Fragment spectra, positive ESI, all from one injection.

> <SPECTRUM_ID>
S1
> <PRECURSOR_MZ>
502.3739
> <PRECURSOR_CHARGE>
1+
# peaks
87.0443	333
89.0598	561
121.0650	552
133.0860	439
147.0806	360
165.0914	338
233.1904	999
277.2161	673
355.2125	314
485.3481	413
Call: Likely formula C27H48O7 ([M+NH4]+, ion C27H52NO7+). Likely class: Benzene and substituted derivatives. Elutes at 10.6 min.
Fragment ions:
- 87.0443 = C4H7O2+
- 121.0650 = C8H9O+
- 147.0806 = C10H11O+
- 165.0914 = C10H13O2+
- 233.1904 = C16H25O+
- 485.3481 = C27H49O7+ loss of NH3

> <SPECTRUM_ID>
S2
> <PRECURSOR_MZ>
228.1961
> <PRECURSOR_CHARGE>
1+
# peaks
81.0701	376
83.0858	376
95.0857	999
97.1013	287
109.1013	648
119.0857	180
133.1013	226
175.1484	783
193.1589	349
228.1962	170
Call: Composition C13H26NO2+; not identified further. Likely class: Fatty Acyls. Elutes at 11.4 min.
Fragment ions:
- 81.0701 = C6H9+
- 83.0858 = C6H11+
- 95.0857 = C7H11+
- 97.1013 = C7H13+
- 109.1013 = C8H13+
- 119.0857 = C9H11+
- 133.1013 = C10H13+ loss of C3H13NO2
- 175.1484 = C13H19+ loss of 2 H2O + NH3
- 193.1589 = C13H21O+ loss of H2O + NH3
- 228.1962 = C13H26NO2+ precursor

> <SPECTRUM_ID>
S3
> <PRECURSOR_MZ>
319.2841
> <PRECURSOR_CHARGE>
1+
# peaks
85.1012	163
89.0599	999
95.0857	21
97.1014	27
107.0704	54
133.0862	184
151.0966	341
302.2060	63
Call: Tentative: Triethylene Glycol Monododecyl Ether (C18H38O4, [M+H]+), CCCCCCCCCCCCOCCOCCOCCO, or a close isomer. Branching and double-bond position are not determined by this spectrum. Elutes at 11.2 min.
Fragment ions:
- 85.1012 = C6H13+
- 97.1014 = C7H13+
- 107.0704 = C4H11O3+
- 151.0966 = C6H15O4+

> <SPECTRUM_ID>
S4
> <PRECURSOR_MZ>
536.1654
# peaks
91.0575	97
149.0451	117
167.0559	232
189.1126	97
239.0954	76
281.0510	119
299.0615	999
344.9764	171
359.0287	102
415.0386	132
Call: Not annotated. Elutes at 11.8 min.

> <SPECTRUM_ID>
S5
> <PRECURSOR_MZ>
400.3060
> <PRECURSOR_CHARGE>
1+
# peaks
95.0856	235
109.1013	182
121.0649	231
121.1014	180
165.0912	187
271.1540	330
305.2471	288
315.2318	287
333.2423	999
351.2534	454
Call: Likely formula C22H38O5 ([M+NH4]+, ion C22H42NO5+). Elutes at 10.6 min.
Fragment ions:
- 95.0856 = C7H11+
- 109.1013 = C8H13+
- 121.0649 = C8H9O+
- 121.1014 = C9H13+
- 165.0912 = C10H13O2+
- 271.1540 = C14H23O5+
- 305.2471 = C20H33O2+ loss of C2H9NO3
- 315.2318 = C21H31O2+ loss of CH11NO3
- 333.2423 = C21H33O3+ loss of CH9NO2
- 351.2534 = C21H35O4+ loss of CH7NO
Structure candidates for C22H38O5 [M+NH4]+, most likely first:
- COC(=O)C1C(CCCCCCCCCCCCCC(C)=O)OC(=O)C1C (0.07)
- methyl 9,12,15-triformyloctadecanoate, CCCC(C=O)CCC(C=O)CCC(C=O)CCCCCCCC(=O)OC (0.06)
- something else (0.87)

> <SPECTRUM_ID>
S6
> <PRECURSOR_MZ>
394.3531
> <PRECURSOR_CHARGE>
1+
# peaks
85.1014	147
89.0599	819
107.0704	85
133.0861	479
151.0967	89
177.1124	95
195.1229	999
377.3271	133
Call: Likely formula C21H44O5 ([M+NH4]+, ion C21H48NO5+). Elutes at 11.1 min.
Fragment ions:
- 85.1014 = C6H13+
- 107.0704 = C4H11O3+
- 151.0967 = C6H15O4+
- 195.1229 = C8H19O5+
- 377.3271 = C21H45O5+ loss of NH3
Structure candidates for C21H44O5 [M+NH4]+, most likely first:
- 2-[2-[2-(2-tridecoxyethoxy)ethoxy]ethoxy]ethanol, CCCCCCCCCCCCCOCCOCCOCCOCCO (0.13)
- 2-[2-[2-(2-tridecan-7-yloxyethoxy)ethoxy]ethoxy]ethanol, CCCCCCC(CCCCCC)OCCOCCOCCOCCO (0.06)
- CCCCCCCCCCCC(C)OCCOCCOCCOCCO (in silico) (0.04)
- something else (0.77)

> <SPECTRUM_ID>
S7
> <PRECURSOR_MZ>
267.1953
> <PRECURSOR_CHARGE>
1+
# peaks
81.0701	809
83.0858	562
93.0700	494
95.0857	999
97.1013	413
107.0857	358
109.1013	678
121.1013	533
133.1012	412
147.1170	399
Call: Composition C16H27O3+; not identified further. May be an in-source fragment. Elutes at 10.5 min.
Fragment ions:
- 81.0701 = C6H9+
- 83.0858 = C6H11+
- 93.0700 = C7H9+
- 95.0857 = C7H11+
- 97.1013 = C7H13+
- 107.0857 = C8H11+
- 109.1013 = C8H13+
- 121.1013 = C9H13+
- 133.1012 = C10H13+
- 147.1170 = C11H15+

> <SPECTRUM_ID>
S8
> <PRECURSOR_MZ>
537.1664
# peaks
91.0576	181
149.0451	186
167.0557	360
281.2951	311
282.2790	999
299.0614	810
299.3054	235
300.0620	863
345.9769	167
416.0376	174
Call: No confident match or formula. Elutes at 11.7 min.

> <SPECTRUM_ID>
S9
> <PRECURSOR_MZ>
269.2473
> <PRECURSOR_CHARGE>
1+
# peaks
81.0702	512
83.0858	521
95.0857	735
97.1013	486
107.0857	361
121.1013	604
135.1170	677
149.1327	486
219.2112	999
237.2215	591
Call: Composition C17H33O2+; not identified further. Likely class: Fatty Acyls. Elutes at 10.9 min.
Fragment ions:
- 81.0702 = C6H9+
- 83.0858 = C6H11+
- 95.0857 = C7H11+
- 97.1013 = C7H13+
- 107.0857 = C8H11+
- 121.1013 = C9H13+
- 135.1170 = C10H15+
- 219.2112 = C16H27+ loss of CH6O2
- 237.2215 = C16H29O+ loss of CH4O
Structure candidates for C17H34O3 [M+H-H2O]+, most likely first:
- methyl 7-hydroxyhexadecanoate, CCCCCCCCCC(O)CCCCCC(=O)OC (0.07)
- methyl 10-hydroxyhexadecanoate, CCCCCCC(O)CCCCCCCCC(=O)OC (0.07)
- methyl 8-hydroxyhexadecanoate, CCCCCCCCC(O)CCCCCCC(=O)OC (0.06)
- methyl 6-hydroxyhexadecanoate, CCCCCCCCCCC(O)CCCCC(=O)OC (0.05)
- methyl 9-hydroxyhexadecanoate, CCCCCCCC(O)CCCCCCCC(=O)OC (0.03)
- something else (0.72)

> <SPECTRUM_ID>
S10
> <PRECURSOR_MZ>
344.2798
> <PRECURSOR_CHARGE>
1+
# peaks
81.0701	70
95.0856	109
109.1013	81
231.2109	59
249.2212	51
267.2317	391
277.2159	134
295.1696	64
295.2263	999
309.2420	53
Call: Composition C19H38NO4+; not identified further. Likely class: Fatty Acyls. Elutes at 10.6 min.
Fragment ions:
- 81.0701 = C6H9+
- 95.0856 = C7H11+
- 109.1013 = C8H13+
- 231.2109 = C17H27+
- 249.2212 = C17H29O+ loss of C2H9NO3
- 267.2317 = C17H31O2+ loss of C2H7NO2
- 277.2159 = C18H29O2+ loss of CH9NO2
- 295.2263 = C18H31O3+ loss of CH7NO
- 309.2420 = C19H33O3+ loss of H2O + NH3

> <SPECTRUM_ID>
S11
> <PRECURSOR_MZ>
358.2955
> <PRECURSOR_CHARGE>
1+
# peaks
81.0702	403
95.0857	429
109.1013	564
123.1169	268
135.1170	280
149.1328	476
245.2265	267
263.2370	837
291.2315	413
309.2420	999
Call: Composition C20H40NO4+; not identified further. Elutes at 10.5 min.
Fragment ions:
- 81.0702 = C6H9+
- 95.0857 = C7H11+
- 109.1013 = C8H13+
- 123.1169 = C9H15+
- 135.1170 = C10H15+
- 149.1328 = C11H17+
- 245.2265 = C18H29+
- 263.2370 = C18H31O+ loss of C2H9NO3
- 291.2315 = C19H31O2+ loss of CH9NO2
- 309.2420 = C19H33O3+ loss of CH7NO

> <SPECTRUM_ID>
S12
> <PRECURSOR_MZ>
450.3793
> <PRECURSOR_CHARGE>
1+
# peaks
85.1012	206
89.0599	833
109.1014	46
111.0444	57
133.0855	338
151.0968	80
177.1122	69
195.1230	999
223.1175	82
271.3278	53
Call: Likely formula C24H48O6 ([M+NH4]+, ion C24H52NO6+). Elutes at 11.7 min.
Fragment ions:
- 85.1012 = C6H13+
- 109.1014 = C8H13+
- 111.0444 = C6H7O2+
- 151.0968 = C6H15O4+
- 195.1230 = C8H19O5+
- 223.1175 = C9H19O6+

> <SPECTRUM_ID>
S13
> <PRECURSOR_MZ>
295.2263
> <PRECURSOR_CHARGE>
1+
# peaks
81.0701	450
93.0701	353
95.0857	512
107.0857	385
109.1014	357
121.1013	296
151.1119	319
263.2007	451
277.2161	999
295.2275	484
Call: Composition C18H31O3+; not identified further. Elutes at 10.5 min.
Fragment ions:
- 81.0701 = C6H9+
- 93.0701 = C7H9+
- 95.0857 = C7H11+
- 107.0857 = C8H11+
- 109.1014 = C8H13+
- 121.1013 = C9H13+
- 151.1119 = C10H15O+
- 263.2007 = C17H27O2+ loss of CH4O
- 277.2161 = C18H29O2+ loss of H2O
- 295.2275 = C18H31O3+ precursor

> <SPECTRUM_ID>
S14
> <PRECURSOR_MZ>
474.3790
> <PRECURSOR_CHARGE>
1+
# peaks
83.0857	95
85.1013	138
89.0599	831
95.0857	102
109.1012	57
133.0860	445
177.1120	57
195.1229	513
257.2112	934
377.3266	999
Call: Composition C26H52NO6+; not identified further. Elutes at 11.8 min.
Fragment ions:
- 83.0857 = C6H11+
- 85.1013 = C6H13+
- 95.0857 = C7H11+
- 109.1012 = C8H13+
- 195.1229 = C8H19O5+
- 257.2112 = C15H29O3+
- 377.3266 = C21H45O5+ loss of C5H7NO

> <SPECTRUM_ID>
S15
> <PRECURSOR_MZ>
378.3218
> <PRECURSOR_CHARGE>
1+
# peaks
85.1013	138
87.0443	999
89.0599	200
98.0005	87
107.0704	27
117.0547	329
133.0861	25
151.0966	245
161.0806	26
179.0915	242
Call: Likely formula C20H40O5 ([M+NH4]+, ion C20H44NO5+). Elutes at 11.2 min.
Fragment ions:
- 85.1013 = C6H13+
- 87.0443 = C4H7O2+
- 117.0547 = C5H9O3+
- 151.0966 = C6H15O4+
- 179.0915 = C7H15O5+
Structure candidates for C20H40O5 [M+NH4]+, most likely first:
- 2-[2-(2-dodecoxyethoxy)ethoxy]ethyl acetate, CCCCCCCCCCCCOCCOCCOCCOC(C)=O (0.07)
- methyl 3-[2-(2-dodecoxyethoxy)ethoxy]propanoate, CCCCCCCCCCCCOCCOCCOCCC(=O)OC (0.04)
- something else (0.89)

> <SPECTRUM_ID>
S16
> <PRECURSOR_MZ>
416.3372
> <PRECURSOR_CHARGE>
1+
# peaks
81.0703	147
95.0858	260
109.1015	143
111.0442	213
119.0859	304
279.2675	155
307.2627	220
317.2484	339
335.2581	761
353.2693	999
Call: Likely formula C23H42O5 ([M+NH4]+, ion C23H46NO5+). Elutes at 11.3 min.
Fragment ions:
- 81.0703 = C6H9+
- 95.0858 = C7H11+
- 109.1015 = C8H13+
- 111.0442 = C6H7O2+
- 119.0859 = C9H11+
- 307.2627 = C20H35O2+
- 317.2484 = C21H33O2+ loss of C2H13NO3
- 335.2581 = C21H35O3+ loss of C2H11NO2
- 353.2693 = C21H37O4+ loss of C2H9NO

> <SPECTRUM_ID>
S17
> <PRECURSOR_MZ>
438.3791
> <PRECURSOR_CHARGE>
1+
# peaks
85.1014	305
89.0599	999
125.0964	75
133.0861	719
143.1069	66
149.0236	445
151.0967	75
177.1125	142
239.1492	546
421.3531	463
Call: Likely formula C23H48O6 ([M+NH4]+, ion C23H52NO6+). Likely class: Organooxygen compounds. Elutes at 10.9 min.
Fragment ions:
- 85.1014 = C6H13+
- 125.0964 = C8H13O+
- 143.1069 = C8H15O2+
- 151.0967 = C6H15O4+
- 239.1492 = C10H23O6+
- 421.3531 = C23H49O6+ loss of NH3
Structure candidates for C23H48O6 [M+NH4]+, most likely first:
- 2-[2-[2-[2-(2-tridecoxyethoxy)ethoxy]ethoxy]ethoxy]ethanol, CCCCCCCCCCCCCOCCOCCOCCOCCOCCO (0.30)
- something else (0.70)

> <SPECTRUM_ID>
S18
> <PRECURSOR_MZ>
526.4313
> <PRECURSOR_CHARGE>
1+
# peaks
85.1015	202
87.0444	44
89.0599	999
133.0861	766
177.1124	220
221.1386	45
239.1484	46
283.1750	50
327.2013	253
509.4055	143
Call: Likely formula C27H56O8 ([M+NH4]+, ion C27H60NO8+). Likely class: Organooxygen compounds. Elutes at 11.0 min.
Fragment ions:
- 85.1015 = C6H13+
- 87.0444 = C4H7O2+
- 239.1484 = C10H23O6+
- 283.1750 = C12H27O7+
- 327.2013 = C14H31O8+
- 509.4055 = C27H57O8+ loss of NH3
Structure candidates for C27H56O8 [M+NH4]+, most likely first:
- CCCCCCCCCCCCCOCCOCCOCCOCCOCCOCCOCCO (0.19)
- CCCCCCCCCCCC(C)OCCOCCOCCOCCOCCOCCOCCO (in silico) (0.10)
- something else (0.71)

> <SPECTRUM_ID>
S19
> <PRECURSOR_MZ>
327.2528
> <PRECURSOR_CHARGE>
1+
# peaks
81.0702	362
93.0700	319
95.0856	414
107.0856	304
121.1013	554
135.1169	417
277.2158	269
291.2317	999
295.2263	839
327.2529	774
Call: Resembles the [M+H-H2O]+ spectrum of FA 18:2;O3 (m/z 311.2217); the precursor differs by +CH4. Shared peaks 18, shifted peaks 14. That gives C19H35O4+. The formula is firmer than the structure. Elutes at 10.5 min.
Fragment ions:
- 81.0702 = C6H9+
- 93.0700 = C7H9+
- 95.0856 = C7H11+
- 107.0856 = C8H11+
- 121.1013 = C9H13+
- 135.1169 = C10H15+
- 291.2317 = C19H31O2+ loss of 2 H2O
- 327.2529 = C19H35O4+ precursor

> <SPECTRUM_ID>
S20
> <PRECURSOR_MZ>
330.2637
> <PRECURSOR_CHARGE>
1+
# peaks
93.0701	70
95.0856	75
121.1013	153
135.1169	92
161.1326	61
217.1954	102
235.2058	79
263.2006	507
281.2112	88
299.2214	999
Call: Composition C18H36NO4+; not identified further. Elutes at 10.7 min.
Fragment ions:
- 93.0701 = C7H9+
- 95.0856 = C7H11+
- 121.1013 = C9H13+
- 135.1169 = C10H15+
- 161.1326 = C12H17+
- 217.1954 = C16H25+
- 235.2058 = C16H27O+ loss of C2H9NO3
- 263.2006 = C17H27O2+ loss of CH9NO2
- 281.2112 = C17H29O3+ loss of CH7NO
- 299.2214 = C17H31O4+ loss of CH5N

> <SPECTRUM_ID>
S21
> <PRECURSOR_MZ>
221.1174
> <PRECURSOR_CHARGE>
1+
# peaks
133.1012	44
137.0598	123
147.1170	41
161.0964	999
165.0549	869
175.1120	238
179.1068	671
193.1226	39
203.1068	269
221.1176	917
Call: Composition C13H17O3+; not identified further. Elutes at 10.4 min.
Fragment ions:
- 133.1012 = C10H13+ loss of C3H4O3
- 137.0598 = C8H9O2+ loss of C5H8O
- 147.1170 = C11H15+ loss of C2H2O3
- 161.0964 = C11H13O+ loss of C2H4O2
- 165.0549 = C9H9O3+ loss of C4H8
- 175.1120 = C12H15O+ loss of CH2O2
- 179.1068 = C11H15O2+ loss of C2H2O
- 203.1068 = C13H15O2+ loss of H2O
- 221.1176 = C13H17O3+ precursor

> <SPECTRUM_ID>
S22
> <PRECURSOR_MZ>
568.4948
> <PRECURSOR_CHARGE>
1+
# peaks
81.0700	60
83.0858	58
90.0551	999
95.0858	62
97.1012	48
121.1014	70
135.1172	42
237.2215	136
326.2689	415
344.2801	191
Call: Composition C34H66NO5+; not identified further. Elutes at 11.9 min.
Fragment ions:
- 81.0700 = C6H9+
- 83.0858 = C6H11+
- 90.0551 = C3H8NO2+
- 95.0858 = C7H11+
- 97.1012 = C7H13+
- 121.1014 = C9H13+
- 135.1172 = C10H15+
- 237.2215 = C16H29O+
- 326.2689 = C19H36NO3+
- 344.2801 = C19H38NO4+

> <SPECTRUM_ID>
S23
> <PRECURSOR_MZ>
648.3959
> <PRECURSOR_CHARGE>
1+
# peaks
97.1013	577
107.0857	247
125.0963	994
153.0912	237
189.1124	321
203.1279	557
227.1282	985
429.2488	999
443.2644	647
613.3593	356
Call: Likely formula C32H54O12 ([M+NH4]+, ion C32H58NO12+). Elutes at 10.5 min.
Fragment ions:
- 97.1013 = C7H13+
- 107.0857 = C8H11+
- 125.0963 = C8H13O+
- 153.0912 = C9H13O2+
- 189.1124 = C9H17O4+
- 203.1279 = C10H19O4+
- 227.1282 = C12H19O4+
- 429.2488 = C22H37O8+
- 443.2644 = C23H39O8+
- 613.3593 = C32H53O11+ loss of H2O + NH3

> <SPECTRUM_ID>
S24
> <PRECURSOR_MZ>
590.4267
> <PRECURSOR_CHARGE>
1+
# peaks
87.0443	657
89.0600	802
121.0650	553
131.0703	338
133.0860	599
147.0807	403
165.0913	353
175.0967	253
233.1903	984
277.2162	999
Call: Likely formula C31H56O9 ([M+NH4]+, ion C31H60NO9+). Elutes at 10.5 min.
Fragment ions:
- 87.0443 = C4H7O2+
- 121.0650 = C8H9O+
- 131.0703 = C6H11O3+
- 147.0807 = C10H11O+
- 165.0913 = C10H13O2+
- 175.0967 = C8H15O4+
- 233.1903 = C16H25O+
- 277.2162 = C18H29O2+

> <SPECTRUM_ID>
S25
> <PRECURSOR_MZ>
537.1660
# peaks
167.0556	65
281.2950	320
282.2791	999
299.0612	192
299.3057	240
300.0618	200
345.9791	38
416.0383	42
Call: Unassigned. Elutes at 11.8 min.

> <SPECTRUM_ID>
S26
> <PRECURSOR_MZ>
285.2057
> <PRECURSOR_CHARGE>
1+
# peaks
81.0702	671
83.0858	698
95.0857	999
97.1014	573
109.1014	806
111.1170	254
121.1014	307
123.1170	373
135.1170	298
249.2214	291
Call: Composition C16H29O4+; not identified further. Elutes at 10.5 min.
Fragment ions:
- 81.0702 = C6H9+
- 83.0858 = C6H11+
- 95.0857 = C7H11+
- 97.1014 = C7H13+
- 109.1014 = C8H13+
- 111.1170 = C8H15+
- 121.1014 = C9H13+
- 123.1170 = C9H15+
- 135.1170 = C10H15+

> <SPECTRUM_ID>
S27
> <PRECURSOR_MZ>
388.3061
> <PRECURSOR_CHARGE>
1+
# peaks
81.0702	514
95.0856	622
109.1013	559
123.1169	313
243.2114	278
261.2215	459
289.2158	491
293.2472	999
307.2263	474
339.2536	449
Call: Likely formula C21H38O5 ([M+NH4]+, ion C21H42NO5+). Elutes at 10.8 min.
Fragment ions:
- 81.0702 = C6H9+
- 95.0856 = C7H11+
- 109.1013 = C8H13+
- 123.1169 = C9H15+
- 243.2114 = C18H27+
- 261.2215 = C18H29O+
- 289.2158 = C19H29O2+ loss of C2H13NO3
- 293.2472 = C19H33O2+ loss of C2H9NO3
- 307.2263 = C19H31O3+ loss of C2H11NO2
- 339.2536 = C20H35O4+ loss of CH7NO

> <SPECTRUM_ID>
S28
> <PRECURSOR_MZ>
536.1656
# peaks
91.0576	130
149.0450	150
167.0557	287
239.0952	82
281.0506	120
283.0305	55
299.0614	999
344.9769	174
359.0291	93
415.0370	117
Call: Unknown. Elutes at 11.7 min.

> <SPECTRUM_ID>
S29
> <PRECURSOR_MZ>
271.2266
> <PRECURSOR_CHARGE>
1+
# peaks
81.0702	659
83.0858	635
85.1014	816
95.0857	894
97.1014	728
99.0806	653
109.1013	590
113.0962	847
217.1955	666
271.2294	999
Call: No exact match. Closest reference: 12-Hydroxy lauric acid, O=C(O)CCCCCCCCCCCO ([M+H]+ 217.1798), shifted by +54.0470 (+C4H6). 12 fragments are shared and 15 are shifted. Ion C16H31O3+, neutral C16H30O3. The scaffold is a hypothesis. Elutes at 10.3 min.
Fragment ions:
- 81.0702 = C6H9+
- 83.0858 = C6H11+
- 85.1014 = C6H13+
- 95.0857 = C7H11+
- 97.1014 = C7H13+
- 99.0806 = C6H11O+
- 109.1013 = C8H13+
- 113.0962 = C7H13O+
- 217.1955 = C16H25+ loss of 3 H2O
- 271.2294 = C16H31O3+ precursor

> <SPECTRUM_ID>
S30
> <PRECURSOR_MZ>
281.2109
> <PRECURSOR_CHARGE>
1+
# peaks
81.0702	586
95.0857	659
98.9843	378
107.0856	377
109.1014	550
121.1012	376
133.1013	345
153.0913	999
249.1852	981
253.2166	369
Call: Unknown. Elutes at 10.5 min.

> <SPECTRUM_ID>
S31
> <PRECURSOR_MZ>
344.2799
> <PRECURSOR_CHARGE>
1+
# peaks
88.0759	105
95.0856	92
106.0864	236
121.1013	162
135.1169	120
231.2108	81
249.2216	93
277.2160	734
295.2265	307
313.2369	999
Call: Composition C19H38NO4+; not identified further. Elutes at 10.9 min.
Fragment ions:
- 95.0856 = C7H11+
- 121.1013 = C9H13+
- 135.1169 = C10H15+
- 231.2108 = C17H27+
- 249.2216 = C17H29O+ loss of C2H9NO3
- 277.2160 = C18H29O2+ loss of CH9NO2
- 295.2265 = C18H31O3+ loss of CH7NO
- 313.2369 = C18H33O4+ loss of CH5N

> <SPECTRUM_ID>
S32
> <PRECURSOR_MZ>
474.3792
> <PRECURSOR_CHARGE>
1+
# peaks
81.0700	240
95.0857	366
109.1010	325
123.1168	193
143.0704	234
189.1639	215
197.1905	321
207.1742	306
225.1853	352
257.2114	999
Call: Composition C26H52NO6+; not identified further. Elutes at 11.7 min.
Fragment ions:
- 81.0700 = C6H9+
- 95.0857 = C7H11+
- 109.1010 = C8H13+
- 123.1168 = C9H15+
- 143.0704 = C7H11O3+
- 189.1639 = C14H21+
- 197.1905 = C13H25O+
- 207.1742 = C14H23O+
- 225.1853 = C14H25O2+
- 257.2114 = C15H29O3+

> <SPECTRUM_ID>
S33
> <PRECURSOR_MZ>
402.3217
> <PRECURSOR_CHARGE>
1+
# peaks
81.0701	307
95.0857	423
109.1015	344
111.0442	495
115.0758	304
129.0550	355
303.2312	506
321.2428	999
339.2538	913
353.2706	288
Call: Likely formula C22H40O5 ([M+NH4]+, ion C22H44NO5+). Elutes at 11.1 min.
Fragment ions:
- 81.0701 = C6H9+
- 95.0857 = C7H11+
- 109.1015 = C8H13+
- 111.0442 = C6H7O2+
- 115.0758 = C6H11O2+
- 129.0550 = C6H9O3+
- 303.2312 = C20H31O2+ loss of C2H13NO3
- 321.2428 = C20H33O3+ loss of C2H11NO2
- 339.2538 = C20H35O4+ loss of C2H9NO

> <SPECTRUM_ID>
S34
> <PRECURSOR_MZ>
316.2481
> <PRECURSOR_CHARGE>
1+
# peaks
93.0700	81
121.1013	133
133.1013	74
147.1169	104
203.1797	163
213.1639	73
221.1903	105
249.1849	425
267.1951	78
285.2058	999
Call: Composition C17H34NO4+; not identified further. Elutes at 10.5 min.
Fragment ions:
- 93.0700 = C7H9+
- 121.1013 = C9H13+
- 133.1013 = C10H13+
- 147.1169 = C11H15+
- 203.1797 = C15H23+
- 213.1639 = C16H21+
- 221.1903 = C15H25O+ loss of C2H9NO3
- 249.1849 = C16H25O2+ loss of CH9NO2
- 267.1951 = C16H27O3+ loss of CH7NO
- 285.2058 = C16H29O4+ loss of CH5N

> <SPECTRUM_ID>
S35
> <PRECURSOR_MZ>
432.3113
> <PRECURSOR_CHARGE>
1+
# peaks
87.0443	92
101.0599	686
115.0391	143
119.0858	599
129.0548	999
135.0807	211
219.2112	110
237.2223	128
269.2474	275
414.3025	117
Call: Composition C26H42NO4+; not identified further. Elutes at 11.3 min.
Fragment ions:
- 87.0443 = C4H7O2+
- 101.0599 = C5H9O2+
- 115.0391 = C5H7O3+
- 119.0858 = C9H11+
- 129.0548 = C6H9O3+
- 135.0807 = C9H11O+
- 219.2112 = C16H27+
- 237.2223 = C16H29O+
- 269.2474 = C17H33O2+

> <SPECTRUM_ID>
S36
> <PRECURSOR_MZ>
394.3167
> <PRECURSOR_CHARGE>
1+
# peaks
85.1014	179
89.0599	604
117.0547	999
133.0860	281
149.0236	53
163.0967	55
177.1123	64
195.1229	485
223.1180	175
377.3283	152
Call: Likely formula C20H40O6 ([M+NH4]+, ion C20H44NO6+). Likely class: Carboxylic acids and derivatives. Elutes at 11.0 min.
Fragment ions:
- 85.1014 = C6H13+
- 89.0599 = C4H9O2+
- 117.0547 = C5H9O3+
- 133.0860 = C6H13O3+
- 163.0967 = C7H15O4+
- 177.1123 = C8H17O4+
- 195.1229 = C8H19O5+
- 223.1180 = C9H19O6+
Structure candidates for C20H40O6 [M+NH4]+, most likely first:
- CCCCCCCCCCCOCCOCCOCCOCC(=O)OC (in silico) (0.12)
- something else (0.88)

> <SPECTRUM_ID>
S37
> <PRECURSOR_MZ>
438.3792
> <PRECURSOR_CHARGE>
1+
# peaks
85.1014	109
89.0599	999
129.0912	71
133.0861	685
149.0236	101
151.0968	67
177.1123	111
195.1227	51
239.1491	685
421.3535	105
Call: Likely formula C23H48O6 ([M+NH4]+, ion C23H52NO6+). Likely class: Organooxygen compounds. Elutes at 11.1 min.
Fragment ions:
- 85.1014 = C6H13+
- 129.0912 = C7H13O2+
- 151.0968 = C6H15O4+
- 195.1227 = C8H19O5+
- 239.1491 = C10H23O6+
- 421.3535 = C23H49O6+ loss of NH3
Structure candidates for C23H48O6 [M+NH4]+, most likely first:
- 2-[2-[2-[2-(2-tridecoxyethoxy)ethoxy]ethoxy]ethoxy]ethanol, CCCCCCCCCCCCCOCCOCCOCCOCCOCCO (0.22)
- CCCCCCCCCCCC(C)OCCOCCOCCOCCOCCO (in silico) (0.05)
- something else (0.73)

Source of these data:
Source given for the study: environmental samples
Instrument: Q-Exactive
Preparation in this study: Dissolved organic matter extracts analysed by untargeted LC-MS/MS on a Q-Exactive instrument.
Method: Q-Exactive LC-MS/MS
Material: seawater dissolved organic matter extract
Data set: DOM Scripps Pier - 02162016
Keywords: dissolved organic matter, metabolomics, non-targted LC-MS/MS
